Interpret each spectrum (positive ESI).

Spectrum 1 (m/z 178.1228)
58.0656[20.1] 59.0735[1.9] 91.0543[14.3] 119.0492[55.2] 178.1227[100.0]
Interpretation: Peaks explained: 119.0492 C8H7O+, 91.0543 C7H7+, 58.0656 C3H8N+. The ion is C11H16NO+. Likely class: Benzene and substituted derivatives. RT 0.3 min.
Ranked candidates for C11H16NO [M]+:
  0.34 (3-formylphenyl)methyl-trimethylazanium, C[N+](C)(C)Cc1cccc(C=O)c1
  0.27 (2-formylphenyl)methyl-trimethylazanium, C[N+](C)(C)Cc1ccccc1C=O
  0.16 trimethyl(phenacyl)azanium, C[N+](C)(C)CC(=O)c1ccccc1
  0.04 (4-formylphenyl)methyl-trimethylazanium, C[N+](C)(C)Cc1ccc(C=O)cc1
  0.19 none of these

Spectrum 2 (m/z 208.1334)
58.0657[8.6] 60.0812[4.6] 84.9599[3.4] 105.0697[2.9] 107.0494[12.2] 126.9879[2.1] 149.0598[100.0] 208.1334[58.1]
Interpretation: Peaks explained: 149.0598 C9H9O2+, 107.0494 C7H7O+, 58.0657 C3H8N+. The ion is C12H18NO2+. RT 0.3 min.

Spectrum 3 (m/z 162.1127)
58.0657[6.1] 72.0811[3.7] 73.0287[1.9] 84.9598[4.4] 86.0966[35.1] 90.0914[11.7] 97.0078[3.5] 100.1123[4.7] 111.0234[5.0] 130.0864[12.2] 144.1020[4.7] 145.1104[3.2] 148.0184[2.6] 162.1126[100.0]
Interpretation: Fragments: 130.0864 C6H12NO2+, 86.0966 C5H12N+. The ion is C7H16NO3+. RT 0.3 min.

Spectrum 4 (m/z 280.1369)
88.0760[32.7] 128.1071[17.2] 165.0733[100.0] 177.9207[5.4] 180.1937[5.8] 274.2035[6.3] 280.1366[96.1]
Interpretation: Assigned ions: 165.0733 C10H13S+, 128.1071 C7H14NO+, 88.0760 C4H10NO+. C15H21NO2S, seen as [M+H]+; assigned to 2-Methyl-4'-(methylthio)-2-morpholinopropiophenone, CSc1ccc(C(=O)C(C)(C)N2CCOCC2)cc1. Likely class: Benzene and substituted derivatives. RT 3.4 min.
Ranked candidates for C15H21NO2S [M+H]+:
  0.98 2-Methyl-4'-(methylthio)-2-morpholinopropiophenone, CSc1ccc(C(=O)C(C)(C)N2CCOCC2)cc1
  0.02 none of these

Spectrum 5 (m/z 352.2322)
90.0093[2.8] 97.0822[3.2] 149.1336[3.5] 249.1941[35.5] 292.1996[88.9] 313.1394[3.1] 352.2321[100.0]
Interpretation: No annotation. RT 3.6 min.

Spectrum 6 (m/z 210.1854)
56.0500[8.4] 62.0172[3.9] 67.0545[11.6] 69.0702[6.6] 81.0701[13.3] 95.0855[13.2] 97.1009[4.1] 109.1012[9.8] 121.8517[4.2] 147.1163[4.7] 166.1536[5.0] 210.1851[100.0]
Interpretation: Peaks explained: 95.0855 C7H11+, 81.0701 C6H9+. The ion is C13H24NO+. RT 3.7 min.

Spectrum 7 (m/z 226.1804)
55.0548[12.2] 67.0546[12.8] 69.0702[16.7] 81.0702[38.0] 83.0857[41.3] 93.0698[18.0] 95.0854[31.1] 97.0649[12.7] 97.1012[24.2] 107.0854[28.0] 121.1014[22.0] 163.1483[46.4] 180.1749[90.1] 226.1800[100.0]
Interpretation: Main product ions: 180.1749 C12H22N+, 163.1483 C12H19+, 107.0854 C8H11+, 95.0854 C7H11+, 83.0857 C6H11+, 81.0702 C6H9+. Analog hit: FA 13:1;O2 | [M+H-H2O]+ | delta -0.9840 | +HN -O. Ion formula C13H24NO2+. Suggests O replaced by NH (such as acid to amide). Treat the relationship as a lead only. RT 4.4 min.

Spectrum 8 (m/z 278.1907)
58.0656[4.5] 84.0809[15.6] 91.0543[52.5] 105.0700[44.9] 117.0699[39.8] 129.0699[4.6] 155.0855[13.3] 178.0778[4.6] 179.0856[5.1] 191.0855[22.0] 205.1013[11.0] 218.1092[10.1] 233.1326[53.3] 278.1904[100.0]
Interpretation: Fragment formulas: 233.1326 C18H17+, 191.0855 C15H11+, 117.0699 C9H9+, 105.0700 C8H9+, 91.0543 C7H7+, 84.0809 C5H10N+. C20H23N, seen as [M+H]+. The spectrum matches Amitriptyline, CN(C)CCC=C1c2ccccc2CCc2ccccc21 (MSI level 2). Isomers are not excluded. RT 4.4 min.

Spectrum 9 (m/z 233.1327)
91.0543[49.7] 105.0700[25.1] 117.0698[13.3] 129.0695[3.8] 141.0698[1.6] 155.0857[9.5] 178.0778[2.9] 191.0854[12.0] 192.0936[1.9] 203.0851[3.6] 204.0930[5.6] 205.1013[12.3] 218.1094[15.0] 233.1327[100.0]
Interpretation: The ion is C18H17+. RT 4.4 min.

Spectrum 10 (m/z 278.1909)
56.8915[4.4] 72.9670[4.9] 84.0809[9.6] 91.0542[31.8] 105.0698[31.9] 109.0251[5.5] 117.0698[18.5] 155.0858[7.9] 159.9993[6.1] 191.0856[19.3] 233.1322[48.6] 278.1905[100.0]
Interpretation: Main product ions: 233.1322 C18H17+, 191.0856 C15H11+, 105.0698 C8H9+, 91.0542 C7H7+. The ion is C20H24N+. Likely class: Dibenzocycloheptenes. RT 4.7 min.

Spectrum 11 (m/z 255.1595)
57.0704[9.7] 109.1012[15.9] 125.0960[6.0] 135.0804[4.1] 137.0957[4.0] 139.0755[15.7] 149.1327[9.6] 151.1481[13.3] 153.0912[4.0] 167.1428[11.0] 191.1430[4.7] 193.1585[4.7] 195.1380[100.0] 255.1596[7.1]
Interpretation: Fragment formulas: 195.1380 C12H19O2+, 167.1428 C11H19O+, 151.1481 C11H19+, 139.0755 C8H11O2+, 109.1012 C8H13+, 57.0704 C4H9+. The ion is C14H23O4+. RT 4.8 min.

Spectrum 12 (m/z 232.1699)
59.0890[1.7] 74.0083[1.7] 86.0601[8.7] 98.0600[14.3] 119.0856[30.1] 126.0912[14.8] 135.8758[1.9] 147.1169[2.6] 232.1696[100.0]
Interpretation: Peaks explained: 126.0912 C7H12NO+, 119.0856 C9H11+, 98.0600 C5H8NO+. C15H22NO+; most likely C15H21NO as [M+H]+. No structure assigned. Likely class: Benzene and substituted derivatives. RT 5.2 min.

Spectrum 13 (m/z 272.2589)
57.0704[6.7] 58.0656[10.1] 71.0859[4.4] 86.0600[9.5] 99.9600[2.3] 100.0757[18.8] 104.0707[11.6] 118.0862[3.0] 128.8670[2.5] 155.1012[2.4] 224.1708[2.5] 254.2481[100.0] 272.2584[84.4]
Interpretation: Fragments: 254.2481 C16H32NO+, 100.0757 C5H10NO+. C16H34NO2+; most likely C16H33NO2 as [M+H]+. No structure assigned. RT 5.2 min.
Ranked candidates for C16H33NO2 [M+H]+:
  0.11 CCCCCCCCCCCCN1CCOC(O)C1 (in silico)
  0.89 none of these

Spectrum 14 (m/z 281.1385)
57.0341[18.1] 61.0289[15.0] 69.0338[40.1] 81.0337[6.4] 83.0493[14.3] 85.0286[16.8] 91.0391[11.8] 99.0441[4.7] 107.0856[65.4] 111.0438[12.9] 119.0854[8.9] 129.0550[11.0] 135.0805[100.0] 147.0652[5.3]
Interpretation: Fragments: 135.0805 C9H11O+, 107.0856 C8H11+, 69.0338 C4H5O+. The ion is C15H21O5+. RT 5.5 min.
Ranked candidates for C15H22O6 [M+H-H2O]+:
  0.27 Cc1ccc(C2OC(CO)C(O)C(C(O)CO)O2)cc1C
  0.09 Cc1ccc(C2OCC(O)C(C(O)C(O)CO)O2)cc1C
  0.07 Cc1ccc(C2OCC(O)C(C(O)C(O)CO)O2)c(C)c1
  0.57 none of these

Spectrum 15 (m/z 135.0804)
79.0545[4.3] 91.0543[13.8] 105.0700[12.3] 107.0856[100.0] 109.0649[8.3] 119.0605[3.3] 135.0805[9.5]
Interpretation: Fragment formulas: 107.0856 C8H11+, 91.0543 C7H7+. The ion is C9H11O+. Likely class: Benzene and substituted derivatives. RT 5.5 min.

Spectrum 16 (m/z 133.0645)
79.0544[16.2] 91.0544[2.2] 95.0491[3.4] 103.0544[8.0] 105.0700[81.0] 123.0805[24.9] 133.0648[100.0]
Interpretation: Main product ions: 105.0700 C8H9+, 103.0544 C8H7+, 95.0491 C6H7O+, 79.0544 C6H7+. The ion is C9H9O+. RT 5.6 min.

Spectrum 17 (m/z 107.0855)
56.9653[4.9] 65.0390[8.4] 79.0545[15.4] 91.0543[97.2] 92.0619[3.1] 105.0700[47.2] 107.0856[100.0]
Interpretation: Assigned ions: 91.0543 C7H7+, 79.0545 C6H7+, 65.0390 C5H5+. The ion is C8H11+. RT 5.6 min.

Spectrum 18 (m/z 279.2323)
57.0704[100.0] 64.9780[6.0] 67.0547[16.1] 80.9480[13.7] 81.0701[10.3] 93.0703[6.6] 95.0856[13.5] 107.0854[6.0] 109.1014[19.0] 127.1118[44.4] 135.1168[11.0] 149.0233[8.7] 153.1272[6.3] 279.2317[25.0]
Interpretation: Peaks explained: 135.1168 C10H15+, 127.1118 C8H15O+, 109.1014 C8H13+, 95.0856 C7H11+, 67.0547 C5H7+, 57.0704 C4H9+. The ion is C18H31O2+. RT 5.6 min.

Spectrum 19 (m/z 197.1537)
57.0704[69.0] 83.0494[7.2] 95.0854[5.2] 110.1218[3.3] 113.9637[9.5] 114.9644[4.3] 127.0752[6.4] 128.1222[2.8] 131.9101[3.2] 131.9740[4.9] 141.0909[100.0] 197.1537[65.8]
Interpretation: Assigned ions: 141.0909 C8H13O2+, 127.0752 C7H11O2+, 95.0854 C7H11+, 83.0494 C5H7O+, 57.0704 C4H9+. C12H21O2+; most likely C12H20O2 as [M+H]+. No structure assigned. RT 5.8 min.
Ranked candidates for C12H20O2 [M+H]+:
  0.44 2-tert-butyl-5,5-dimethylcyclohexane-1,3-dione, CC1(C)CC(=O)C(C(C)(C)C)C(=O)C1
  0.06 5,5-dimethyl-3-(2-methylpropoxy)cyclohex-2-en-1-one, CC(C)COC1=CC(=O)CC(C)(C)C1
  0.50 none of these

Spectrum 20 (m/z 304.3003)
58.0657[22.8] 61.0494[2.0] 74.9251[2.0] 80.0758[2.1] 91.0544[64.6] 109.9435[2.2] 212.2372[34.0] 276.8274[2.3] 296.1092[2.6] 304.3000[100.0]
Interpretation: Peaks explained: 212.2372 C14H30N+, 91.0544 C7H7+. Benzododecinium, CCCCCCCCCCCC[N+](C)(C)Cc1ccccc1 or a close isomer (C21H38N, [M]+). RT 6.4 min.
Ranked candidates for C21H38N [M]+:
  0.96 Benzododecinium, CCCCCCCCCCCC[N+](C)(C)Cc1ccccc1
  0.04 none of these

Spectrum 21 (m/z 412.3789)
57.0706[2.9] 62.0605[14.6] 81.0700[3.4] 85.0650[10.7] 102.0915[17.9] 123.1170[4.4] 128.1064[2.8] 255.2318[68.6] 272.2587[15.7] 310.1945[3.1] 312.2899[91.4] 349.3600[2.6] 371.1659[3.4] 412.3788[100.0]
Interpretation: Assigned ions: 312.2899 C19H38NO2+, 255.2318 C16H31O2+, 102.0915 C5H12NO+. C25H50NO3+; most likely C25H49NO3 as [M+H]+. No structure assigned. Likely class: Fatty Acyls. RT 6.5 min.
Ranked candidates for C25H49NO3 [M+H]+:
  0.18 CCCCCCCCCCCCCC(=O)OCCN1C(C)(C)CC(O)CC1(C)C (in silico)
  0.82 none of these

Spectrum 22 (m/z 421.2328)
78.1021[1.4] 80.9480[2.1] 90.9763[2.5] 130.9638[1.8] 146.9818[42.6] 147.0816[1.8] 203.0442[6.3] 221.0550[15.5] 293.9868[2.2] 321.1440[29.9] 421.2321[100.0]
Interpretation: Peaks explained: 321.1440 C12H27NaO6P+, 221.0550 C6H15NaO5P+, 203.0442 C6H13NaO4P+, 146.9818 C2H5NaO4P+. C18H39NaO7P+; most likely C18H39O7P as [M+Na]+. No structure assigned. RT 6.6 min.
Ranked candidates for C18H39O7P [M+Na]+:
  0.17 Tri(butoxyethyl)phosphate, CCCCOCCOP(=O)(OCCOCCCC)OCCOCCCC
  0.83 none of these

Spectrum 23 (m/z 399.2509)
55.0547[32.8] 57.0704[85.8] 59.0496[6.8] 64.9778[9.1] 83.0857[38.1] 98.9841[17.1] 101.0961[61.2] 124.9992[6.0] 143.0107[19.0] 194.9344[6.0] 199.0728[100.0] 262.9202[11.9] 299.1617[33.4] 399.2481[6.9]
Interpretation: Assigned ions: 199.0728 C6H16O5P+, 101.0961 C6H13O+, 57.0704 C4H9+. C18H39O7P, seen as [M+H]+; assigned to Tri(butoxyethyl)phosphate, CCCCOCCOP(=O)(OCCOCCCC)OCCOCCCC. Likely class: Organic phosphoric acids and derivatives. RT 6.6 min.
Ranked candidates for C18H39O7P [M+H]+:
  0.97 Tri(butoxyethyl)phosphate, CCCCOCCOP(=O)(OCCOCCCC)OCCOCCCC
  0.03 none of these

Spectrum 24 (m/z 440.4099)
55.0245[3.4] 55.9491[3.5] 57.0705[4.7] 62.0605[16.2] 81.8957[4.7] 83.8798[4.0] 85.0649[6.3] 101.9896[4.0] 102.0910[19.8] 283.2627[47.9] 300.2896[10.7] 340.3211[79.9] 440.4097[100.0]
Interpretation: Main product ions: 340.3211 C21H42NO2+, 283.2627 C18H35O2+, 102.0910 C5H12NO+. C27H54NO3+; most likely C27H53NO3 as [M+H]+. No structure assigned. Likely class: Fatty Acyls. RT 7.3 min.
Ranked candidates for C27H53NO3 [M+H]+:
  0.20 CCCCCCCCCCCCCCCC(=O)OCCN1C(C)(C)CC(O)CC1(C)C (in silico)
  0.80 none of these

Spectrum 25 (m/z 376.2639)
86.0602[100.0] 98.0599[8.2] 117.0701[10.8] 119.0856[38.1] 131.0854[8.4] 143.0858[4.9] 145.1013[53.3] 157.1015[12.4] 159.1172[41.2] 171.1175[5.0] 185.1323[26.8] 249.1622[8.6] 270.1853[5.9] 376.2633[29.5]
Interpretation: Peaks explained: 159.1172 C12H15+, 145.1013 C11H13+, 119.0856 C9H11+, 86.0602 C4H8NO+. Ion formula probably C26H34NO+. RT 7.3 min.

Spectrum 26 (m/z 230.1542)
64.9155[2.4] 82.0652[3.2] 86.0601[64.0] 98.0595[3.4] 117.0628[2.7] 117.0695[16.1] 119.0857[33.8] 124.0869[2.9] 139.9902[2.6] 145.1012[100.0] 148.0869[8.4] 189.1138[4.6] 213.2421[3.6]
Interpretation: Fragment formulas: 145.1012 C11H13+, 119.0857 C9H11+, 86.0601 C4H8NO+. The ion is C15H20NO+. RT 7.4 min.

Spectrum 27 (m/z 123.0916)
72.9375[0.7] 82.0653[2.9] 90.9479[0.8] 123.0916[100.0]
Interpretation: The ion is C7H11N2+. RT 11.8 min.

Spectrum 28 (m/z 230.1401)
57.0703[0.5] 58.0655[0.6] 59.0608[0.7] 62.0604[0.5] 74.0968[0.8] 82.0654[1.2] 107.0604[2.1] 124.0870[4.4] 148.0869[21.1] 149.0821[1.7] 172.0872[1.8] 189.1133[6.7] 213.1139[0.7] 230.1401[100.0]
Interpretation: Fragments: 189.1133 C10H13N4+, 148.0869 C8H10N3+, 124.0870 C6H10N3+, 107.0604 C6H7N2+. The ion is C12H16N5+. Likely class: Diazines. RT 11.8 min.

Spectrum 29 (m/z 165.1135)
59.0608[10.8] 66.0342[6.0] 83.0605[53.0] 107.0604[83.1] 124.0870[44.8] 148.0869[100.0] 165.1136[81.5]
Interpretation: The ion is C8H13N4+. RT 11.8 min.

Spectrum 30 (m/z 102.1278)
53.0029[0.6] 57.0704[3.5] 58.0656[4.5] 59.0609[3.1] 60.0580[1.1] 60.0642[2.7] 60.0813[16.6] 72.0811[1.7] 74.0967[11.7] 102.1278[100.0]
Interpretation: Fragments: 74.0967 C4H12N+, 60.0813 C3H10N+, 58.0656 C3H8N+, 57.0704 C4H9+. The ion is C6H16N+. Likely class: Organonitrogen compounds. RT 11.8 min.

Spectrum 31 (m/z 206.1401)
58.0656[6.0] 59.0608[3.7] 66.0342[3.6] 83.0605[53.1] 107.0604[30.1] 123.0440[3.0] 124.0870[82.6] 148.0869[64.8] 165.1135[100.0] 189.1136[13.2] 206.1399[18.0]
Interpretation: Assigned ions: 165.1135 C8H13N4+, 148.0869 C8H10N3+, 124.0870 C6H10N3+, 83.0605 C4H7N2+. The ion is C10H16N5+. RT 11.8 min.

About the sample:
Source given for the study: environmental samples
MS platform: Q Exactive
Preparation in this study: Extraction in 7:3 MeOH:water (bulk) or 9:1 ethanol:water (swabs), Oasis HLB SPE, Vanquish UHPLC Kinetex C18, Q Exactive positive-mode DDA.
Material: soil
Method: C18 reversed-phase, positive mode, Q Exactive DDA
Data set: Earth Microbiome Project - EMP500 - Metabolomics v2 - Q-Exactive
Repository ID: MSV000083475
